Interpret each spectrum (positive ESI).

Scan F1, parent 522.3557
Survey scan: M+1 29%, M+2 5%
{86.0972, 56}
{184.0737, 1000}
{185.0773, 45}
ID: Composition C26H53NO7P+; not identified further. Likely class: Glycerophospholipids. Estimated probability 1.00. Observed at 13.6 min. CE 30.
Peaks:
86.0972 C5H12N+
184.0737 C5H15NO4P+

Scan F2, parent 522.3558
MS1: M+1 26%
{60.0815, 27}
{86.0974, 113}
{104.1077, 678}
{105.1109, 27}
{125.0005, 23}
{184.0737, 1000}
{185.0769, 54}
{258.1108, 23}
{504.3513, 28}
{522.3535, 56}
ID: Level 3: LPC 18:1 | C26H52NO7P | [M+H]+. Observed at 14.5 min. CE 30.
Peaks:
86.0974 C5H12N+
104.1077 C5H14NO+
184.0737 C5H15NO4P+
522.3535 C26H53NO7P+ (precursor)

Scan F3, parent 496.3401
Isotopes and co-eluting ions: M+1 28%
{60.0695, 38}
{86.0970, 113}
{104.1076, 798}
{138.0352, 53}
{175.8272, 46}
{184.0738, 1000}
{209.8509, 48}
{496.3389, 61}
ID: LPC 16:0, C24H50NO7P, [M+H]+; lysophosphatidylcholine by its class-specific fragments. Observed at 13.6 min. CE 30.
Peaks:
86.0970 C5H12N+
104.1076 C5H14NO+
184.0738 C5H15NO4P+
496.3389 C24H51NO7P+ (precursor)

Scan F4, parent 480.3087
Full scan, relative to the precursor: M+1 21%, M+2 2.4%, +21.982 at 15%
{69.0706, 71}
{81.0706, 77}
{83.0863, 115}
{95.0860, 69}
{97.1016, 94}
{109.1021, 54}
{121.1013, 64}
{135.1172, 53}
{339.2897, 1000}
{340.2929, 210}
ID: Level 3: LPE 18:1 | C23H46NO7P | [M+H]+. Observed at 14.1 min. CE 30.
Peaks:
69.0706 C5H9+
81.0706 C6H9+
83.0863 C6H11+
95.0860 C7H11+
97.1016 C7H13+
109.1021 C8H13+
121.1013 C9H13+
135.1172 C10H15+
339.2897 C21H39O3+ (loss of C2H8NO4P)

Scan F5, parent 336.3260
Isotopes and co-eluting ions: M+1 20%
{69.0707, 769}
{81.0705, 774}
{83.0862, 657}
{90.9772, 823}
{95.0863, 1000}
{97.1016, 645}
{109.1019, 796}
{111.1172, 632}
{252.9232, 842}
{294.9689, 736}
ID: Composition C22H42NO+; not identified further. Estimated probability 0.98. Observed at 14.0 min. CE 30.
Peaks:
69.0707 C5H9+
81.0705 C6H9+
83.0862 C6H11+
95.0863 C7H11+
97.1016 C7H13+
109.1019 C8H13+
111.1172 C8H15+

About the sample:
Study organism: Reticulitermes speratus
Mass spectrometer: Q Exactive
This injection: tissue: Soldier midgut content; isolate: SMC_MT552; organism: Reticulitermes speratus
